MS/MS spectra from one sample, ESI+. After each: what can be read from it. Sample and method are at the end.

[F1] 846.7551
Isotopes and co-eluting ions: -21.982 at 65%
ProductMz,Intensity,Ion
95.0855,33,C7H11+
97.1012,10,C7H13+
109.1011,15,C8H13+
121.1012,16,
135.1170,10,
137.1323,12,C10H17+
161.1885,13,
218.9843,10,
265.2533,11,C18H33O+
387.0276,12,
443.3600,13,
547.4722,85,C35H63O4+
549.4882,68,C35H65O4+
556.4672,15,
573.4893,70,C37H65O4+
575.5035,100,C37H67O4+
601.5197,26,C39H69O4+
603.5360,30,C39H71O4+
Annotation: Lipid: TG 50:3 (C53H96O6, [M+NH4]+). Observed at 12.7 min. CE 35.

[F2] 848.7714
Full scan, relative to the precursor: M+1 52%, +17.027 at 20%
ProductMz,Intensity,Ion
93.0699,3,
95.0855,12,C7H11+
97.1012,5,C7H13+
109.1012,7,C8H13+
121.1012,7,
123.1169,4,C9H15+
135.1169,6,
149.1326,3,
237.2216,4,
265.2529,5,C18H33O+
547.4730,3,
549.4882,100,C35H65O4+
550.4922,3,
551.5027,16,C35H67O4+
575.5037,82,C37H67O4+
576.5076,3,
577.5192,53,C37H69O4+
603.5352,20,C39H71O4+
Annotation: Level 3: TG 50:2 | C53H98O6 | [M+NH4]+. Sum composition; the individual chains are not resolved. Observed at 12.7 min. CE 35.

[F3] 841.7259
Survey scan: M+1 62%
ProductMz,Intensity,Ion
89.0596,4,
95.0855,1,C7H11+
109.1012,1,C8H13+
133.0860,5,
175.0969,1,C8H15O4+
177.1124,2,
347.1177,1,
416.1562,1,
537.4877,1,C34H65O4+
559.4705,2,
563.5037,2,C36H67O4+
577.5197,1,C37H69O4+
585.4865,4,C36H66NaO4+
599.5004,2,C37H68NaO4+
678.1622,1,
799.5544,1,
808.1304,1,
841.7266,100,C52H98NaO6+ (precursor)
Annotation: C52H98NaO6+; most likely C52H98O6 as [M+Na]+. No structure assigned. Likely class: Glycerolipids. Observed at 12.7 min. CE 35.

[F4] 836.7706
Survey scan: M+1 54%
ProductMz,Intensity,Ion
89.0596,10,
93.0699,3,
95.0854,11,C7H11+
97.1011,4,C7H13+
109.1010,6,C8H13+
111.1167,3,
121.1011,3,
123.1169,3,
133.0858,6,
265.2525,4,C18H33O+
535.4731,7,C34H63O4+
537.4886,79,C34H65O4+
549.4890,20,C35H65O4+
551.5038,14,C35H67O4+
563.5042,100,C36H67O4+
565.5208,11,C36H69O4+
577.5201,59,C37H69O4+
591.5361,10,C38H71O4+
Annotation: [M+NH4]+ of TG 49:1, C52H98O6 (rule-based lipid annotation). Observed at 12.7 min. CE 35.

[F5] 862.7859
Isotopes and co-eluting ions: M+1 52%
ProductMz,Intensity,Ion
95.0854,12,C7H11+
97.1011,5,C7H13+
109.1011,7,C8H13+
121.1010,4,
123.1168,4,
135.1168,4,
265.2528,4,
339.2900,3,
549.4879,7,C35H65O4+
561.4886,9,C36H65O4+
563.5039,100,C36H67O4+
565.5196,28,C36H69O4+
575.5040,32,C37H67O4+
577.5197,34,C37H69O4+
589.5200,64,C38H69O4+
591.5352,14,C38H71O4+
603.5356,27,C39H71O4+
617.5508,4,
Annotation: triacylglycerol; TG 51:2; C54H100O6; [M+NH4]+. Sum composition; the individual chains are not resolved. Observed at 12.8 min. CE 35.

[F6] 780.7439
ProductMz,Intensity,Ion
89.0597,66,
133.0859,51,
200.1248,57,
227.1286,52,C12H19O4+
234.8583,47,
234.8774,50,
251.0652,50,
254.3053,48,
306.6675,53,
339.2899,86,C21H39O3+
351.3927,57,
481.4630,80,C31H61O3+
507.4778,100,C33H63O3+
509.4955,92,
521.4581,69,
535.5078,62,C35H67O3+
537.5244,73,C35H69O3+
563.5403,67,C37H71O3+
Annotation: Ion formula probably C49H98NO5+. Observed at 12.8 min. CE 35.

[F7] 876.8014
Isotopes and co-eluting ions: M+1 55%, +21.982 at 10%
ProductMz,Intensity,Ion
93.0698,2,
95.0855,6,C7H11+
97.1011,3,
109.1011,4,C8H13+
121.1011,3,
133.0860,2,
135.1169,2,
265.2529,4,C18H33O+
575.5042,5,C37H67O4+
576.5070,4,
577.5197,100,C37H69O4+
578.5234,2,
579.5297,2,
589.5204,2,
591.5370,2,
602.5236,2,
603.5355,46,C39H71O4+
605.5488,4,C39H73O4+
Annotation: triacylglycerol; TG 52:2; C55H102O6; [M+NH4]+. Observed at 12.8 min. CE 35.

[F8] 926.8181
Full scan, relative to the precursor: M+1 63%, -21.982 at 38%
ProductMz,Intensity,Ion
95.0855,8,C7H11+
105.0699,6,C8H9+
109.1012,4,C8H13+
119.0856,7,C9H11+
121.1012,5,
131.0856,5,C10H11+
133.1013,6,
147.1169,4,
171.1170,4,
203.1797,15,C15H23+
269.2268,12,C20H29+
287.2374,13,C20H31O+
339.2903,14,C21H39O3+
341.3061,16,C21H41O3+
605.5515,100,C39H73O4+
625.5205,28,C41H69O4+
627.5361,29,C41H71O4+
653.5522,4,
Annotation: [M+NH4]+ of TG 56:5, C59H104O6 (rule-based lipid annotation). Observed at 12.8 min. CE 35.

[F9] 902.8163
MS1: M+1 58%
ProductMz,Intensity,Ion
93.0698,2,
95.0854,5,C7H11+
97.1011,2,
107.0854,1,
109.1011,3,
111.1167,1,
121.1011,3,
123.1168,1,
133.0858,1,
135.1167,3,
149.1325,1,
247.2421,1,
265.2528,5,C18H33O+
339.2900,2,
575.5035,1,
601.5186,1,
603.5354,100,C39H71O4+
605.5475,2,
Annotation: triacylglycerol; TG 54:3; C57H104O6; [M+NH4]+. Observed at 12.8 min. CE 35.

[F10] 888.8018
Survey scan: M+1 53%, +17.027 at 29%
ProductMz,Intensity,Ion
93.0698,4,
95.0854,15,C7H11+
97.1011,4,C7H13+
107.0854,3,
109.1011,6,C8H13+
121.1011,7,
135.1167,6,
149.1325,4,
265.2523,6,C18H33O+
339.2903,7,C21H39O3+
575.5037,19,C37H67O4+
587.5051,6,C38H67O4+
589.5202,100,C38H69O4+
591.5357,39,C38H71O4+
601.5198,33,C39H69O4+
603.5359,39,C39H71O4+
615.5359,10,C40H71O4+
617.5516,10,C40H73O4+
Annotation: Lipid: TG 53:3 (C56H102O6, [M+NH4]+). Observed at 12.8 min. CE 35.

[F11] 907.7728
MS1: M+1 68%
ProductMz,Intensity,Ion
95.0854,1,C7H11+
100.8619,1,
100.8662,2,
109.1011,1,C8H13+
121.1010,1,
265.2526,1,C18H33O+
603.5355,5,C39H71O4+
625.5173,7,
907.7726,100,C57H104NaO6+ (precursor)
Annotation: C57H104NaO6+; most likely C57H104O6 as [M+Na]+. No structure assigned. Likely class: Glycerolipids. Observed at 12.8 min. CE 35.

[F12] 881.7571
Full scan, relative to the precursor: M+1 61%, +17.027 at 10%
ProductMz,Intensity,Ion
95.0856,1,C7H11+
97.9715,1,
97.9756,2,
109.1013,1,C8H13+
265.2533,1,C18H33O+
577.5200,4,C37H69O4+
599.5020,4,
603.5356,2,C39H71O4+
625.5176,3,C39H70NaO4+
881.7570,100,C55H102NaO6+ (precursor)
Annotation: C55H102NaO6+; most likely C55H102O6 as [M+Na]+. No structure assigned. Likely class: Glycerolipids. Observed at 12.8 min. CE 35.

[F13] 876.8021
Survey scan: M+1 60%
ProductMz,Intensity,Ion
93.0699,2,
95.0856,8,C7H11+
97.1012,3,
107.0856,2,
109.1012,4,C8H13+
121.1013,4,
123.1169,2,
135.1169,4,
149.1326,1,
239.2374,1,
247.2425,2,
265.2530,5,C18H33O+
339.2905,2,
549.4892,1,
575.5037,1,
577.5199,100,C37H69O4+
603.5356,54,C39H71O4+
605.5519,2,
Annotation: Level 3: TG 52:2 | C55H102O6 | [M+NH4]+. Observed at 12.8 min. CE 35.

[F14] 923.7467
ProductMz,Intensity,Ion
97.1014,4,C7H13+
117.0910,16,C6H13O2+
124.0808,3,
131.0703,5,C6H11O3+
133.0859,62,
152.8284,3,
161.1173,3,C8H17O3+
175.0963,3,C8H15O4+
177.1123,27,
199.1256,5,
210.7849,3,
221.1386,13,
312.0649,3,
362.4177,5,
409.3597,4,
426.1042,4,
855.7421,48,C55H99O6+ loss of C2H5K
923.7484,100,C57H104KO6+ (precursor)
Annotation: Ion formula probably C57H104KO6+. Observed at 12.8 min. CE 35.

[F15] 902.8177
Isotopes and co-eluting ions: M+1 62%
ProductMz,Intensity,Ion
93.0697,2,
95.0854,5,C7H11+
97.1010,3,
107.0854,1,
109.1010,3,
111.1167,1,
121.1010,4,
135.1168,3,
149.1325,1,
247.2422,2,
265.2527,5,C18H33O+
339.2897,2,
603.5353,100,C39H71O4+
Annotation: Lipid: TG 54:3 (C57H104O6, [M+NH4]+). Observed at 12.8 min. CE 35.

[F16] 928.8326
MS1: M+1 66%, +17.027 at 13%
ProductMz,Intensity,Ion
95.0855,10,C7H11+
97.1012,3,
107.0855,3,
109.1011,6,C8H13+
121.1012,5,
123.1169,3,
135.1169,4,
149.1325,2,
247.2420,2,
265.2529,4,C18H33O+
291.2687,2,
339.2901,3,
601.5200,24,C39H69O4+
603.5357,44,C39H71O4+
607.5577,2,
629.5513,100,C41H73O4+
631.5668,20,C41H75O4+
911.8076,5,C59H107O6+ loss of NH3
Annotation: Level 3: TG 56:4 | C59H106O6 | [M+NH4]+. Observed at 12.9 min. CE 35.

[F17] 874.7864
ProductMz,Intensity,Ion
95.0855,7,C7H11+
139.9272,4,
162.8807,5,
165.9083,4,
170.8696,5,
345.3828,7,
362.7927,6,
408.0135,6,
493.0310,6,
547.0868,5,
575.5041,100,C37H67O4+
577.5193,50,C37H69O4+
601.5203,56,C39H69O4+
603.5356,27,C39H71O4+
782.8921,7,
806.4218,7,
817.1620,6,
871.4195,6,
Annotation: Lipid: TG 52:3 (C55H100O6, [M+NH4]+). Observed at 12.9 min. CE 35.

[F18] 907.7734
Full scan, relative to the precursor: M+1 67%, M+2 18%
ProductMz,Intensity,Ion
95.0853,1,C7H11+
97.1011,1,C7H13+
100.8620,1,
100.8662,2,
109.1013,1,C8H13+
121.1011,1,
135.1168,1,
265.2529,1,C18H33O+
603.5355,6,C39H71O4+
605.5396,1,
606.5458,1,
607.5471,1,C42H71O2+
608.5507,1,
625.5176,7,
907.7730,100,C57H104NaO6+ (precursor)
Annotation: C57H104NaO6+; most likely C57H104O6 as [M+Na]+. No structure assigned. Likely class: Glycerolipids. Observed at 12.9 min. CE 35.

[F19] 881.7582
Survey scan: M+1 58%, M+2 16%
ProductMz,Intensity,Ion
95.0854,1,C7H11+
97.9714,1,
97.9755,2,
109.1011,1,C8H13+
121.1012,1,
135.1169,1,
265.2528,1,C18H33O+
577.5201,4,C37H69O4+
580.5272,1,
581.5298,1,C40H69O2+
599.5014,4,
603.5359,2,C39H71O4+
607.5497,1,
625.5179,3,C39H70NaO4+
881.7576,100,C55H102NaO6+ (precursor)
Annotation: C55H102NaO6+; most likely C55H102O6 as [M+Na]+. No structure assigned. Likely class: Glycerolipids. Observed at 12.9 min. CE 35.

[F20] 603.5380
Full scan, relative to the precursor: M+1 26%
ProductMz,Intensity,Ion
81.0698,9,C6H9+
83.0856,4,C6H11+
95.0853,13,C7H11+
97.1010,7,C7H13+
107.0854,4,C8H11+
109.1011,8,C8H13+
121.1009,7,
135.1161,3,
149.1327,4,C11H17+
164.0293,3,
247.2426,4,C18H31+
252.0950,3,
265.2529,9,C18H33O+
272.0872,3,
400.4231,3,
423.0944,3,
523.5508,4,
603.5352,100,C39H71O4+ (precursor)
Annotation: C39H71O4+; most likely C39H72O5 as [M+H-H2O]+. No structure assigned. Likely class: Glycerolipids. Observed at 12.9 min. CE 35.

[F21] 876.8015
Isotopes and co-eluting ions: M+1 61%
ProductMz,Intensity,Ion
93.0698,1,
95.0854,8,C7H11+
97.1011,3,
107.0854,2,
109.1011,5,C8H13+
121.1010,4,
123.1168,2,
135.1168,3,
149.1323,2,
239.2371,2,
247.2424,3,
265.2529,9,C18H33O+
339.2905,2,
575.5038,6,C37H67O4+
577.5197,100,C37H69O4+
579.5347,4,
603.5356,55,C39H71O4+
605.5505,2,
Annotation: Lipid: TG 52:2 (C55H102O6, [M+NH4]+). Observed at 13.0 min. CE 35.

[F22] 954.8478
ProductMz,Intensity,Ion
95.0854,19,C7H11+
109.1012,10,C8H13+
121.1011,9,
133.0861,15,
177.1119,12,
339.2899,10,C21H39O3+
599.5041,16,C39H67O4+
601.5205,31,C39H69O4+
603.5356,36,C39H71O4+
627.5345,29,C41H71O4+
629.5500,25,C41H73O4+
631.5664,13,C41H75O4+
655.5671,100,C43H75O4+
657.5179,10,
657.5827,63,C43H77O4+
659.6099,7,
934.9011,8,
937.8185,12,C61H109O6+ loss of NH3
Annotation: [M+NH4]+ of TG 58:5, C61H108O6 (rule-based lipid annotation). Observed at 13.0 min. CE 35.

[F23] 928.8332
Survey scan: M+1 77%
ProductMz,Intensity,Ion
95.0853,11,C7H11+
97.1010,5,C7H13+
105.0698,2,
107.0854,3,
109.1010,6,C8H13+
121.1011,6,
123.1165,3,
135.1167,6,
149.1324,3,
263.2371,3,
265.2526,4,
339.2898,2,
601.5196,59,C39H69O4+
603.5353,26,C39H71O4+
627.5349,5,C41H71O4+
629.5508,100,C41H73O4+
631.5667,50,C41H75O4+
911.8066,5,C59H107O6+ loss of NH3
Annotation: Level 3: TG 56:4 | C59H106O6 | [M+NH4]+. Sum composition; the individual chains are not resolved. Observed at 13.0 min. CE 35.

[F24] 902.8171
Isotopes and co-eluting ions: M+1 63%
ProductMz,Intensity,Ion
93.0698,3,
95.0854,8,C7H11+
97.1010,4,
107.0854,2,
109.1010,6,C8H13+
111.1166,1,
121.1010,5,
123.1167,2,
135.1167,4,
149.1324,3,
163.1480,1,
247.2422,4,
263.2371,1,
265.2527,7,C18H33O+
339.2902,4,
601.5198,18,C39H69O4+
603.5354,100,C39H71O4+
605.5510,18,C39H73O4+
Annotation: Lipid: TG 54:3 (C57H104O6, [M+NH4]+). Observed at 13.0 min. CE 35.

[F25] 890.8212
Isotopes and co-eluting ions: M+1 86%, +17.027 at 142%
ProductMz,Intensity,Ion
93.0699,2,
95.0854,8,C7H11+
97.1011,3,
109.1011,5,C8H13+
121.1011,4,
123.1165,2,
135.1169,4,
149.1324,2,
247.2428,2,
265.2527,4,C18H33O+
327.2886,2,
563.5050,3,
575.5057,3,
577.5193,5,C37H69O4+
591.5355,100,C38H71O4+
599.5024,2,
603.5358,50,C39H71O4+
617.5134,5,
Annotation: Lipid: TG 53:2 (C56H104O6, [M+NH4]+). Observed at 13.0 min. CE 35.

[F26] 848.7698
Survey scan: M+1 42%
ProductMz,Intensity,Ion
93.0698,3,
95.0854,13,C7H11+
97.1011,4,C7H13+
109.1011,6,C8H13+
121.1012,5,
123.1168,4,
135.1168,6,
149.1324,3,
237.2215,3,
239.2371,3,
265.2529,4,C18H33O+
548.4763,2,
549.4885,100,C35H65O4+
551.5027,11,C35H67O4+
575.5039,85,C37H67O4+
576.5075,3,
577.5195,50,C37H69O4+
603.5354,21,C39H71O4+
Annotation: Lipid: TG 50:2 (C53H98O6, [M+NH4]+). Only the total of carbons and double bonds is known. Observed at 13.0 min. CE 35.

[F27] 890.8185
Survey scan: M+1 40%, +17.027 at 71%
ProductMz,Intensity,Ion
95.0854,16,C7H11+
109.1010,7,C8H13+
121.1013,6,
133.0860,7,
135.1167,5,
364.1284,5,
564.5084,6,
575.5023,7,C37H67O4+
577.5193,22,C37H69O4+
591.5351,23,C38H71O4+
592.5385,91,
593.5415,100,
601.5189,15,
603.5364,16,C39H71O4+
604.5390,45,
605.5418,54,
619.5217,6,
857.7578,9,
Annotation: Lipid: TG 53:2 (C56H104O6, [M+NH4]+). Sum composition; the individual chains are not resolved. Observed at 13.0 min. CE 35.

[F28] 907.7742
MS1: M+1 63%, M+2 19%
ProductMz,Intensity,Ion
95.0854,1,C7H11+
97.1010,1,C7H13+
100.8619,1,
100.8662,2,
109.1011,1,C8H13+
121.1011,1,
265.2533,1,C18H33O+
518.7928,1,
577.2666,1,
601.5184,1,
603.5350,5,C39H71O4+
605.5479,1,
606.5453,1,
611.1532,1,
623.5018,2,C39H68NaO4+
625.5171,6,
627.5330,1,
907.7726,100,C57H104NaO6+ (precursor)
Annotation: Ion formula probably C57H104NaO6+. Observed at 13.0 min. CE 35.

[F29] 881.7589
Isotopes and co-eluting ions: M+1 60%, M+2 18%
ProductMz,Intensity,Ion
95.0853,1,C7H11+
97.9713,1,
97.9754,2,
109.1010,1,C8H13+
121.1012,1,
265.2524,1,C18H33O+
577.5198,3,C37H69O4+
599.5015,3,
603.5354,2,C39H71O4+
625.5175,2,C39H70NaO4+
881.7570,100,C55H102NaO6+ (precursor)
Annotation: C55H102NaO6+; most likely C55H102O6 as [M+Na]+. No structure assigned. Likely class: Glycerolipids. Observed at 13.0 min. CE 35.

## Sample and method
Organism or sample type: Homo sapiens
Mass spectrometer: Obitrap ID-X Tribrid
This injection: clinical group: deceased body donor; decomposition stage: Fresh; time: 2-10 days (fresh, pre-placement); material: tibial bone; method: reversed-phase C18, positive ESI, lipidomics
Project: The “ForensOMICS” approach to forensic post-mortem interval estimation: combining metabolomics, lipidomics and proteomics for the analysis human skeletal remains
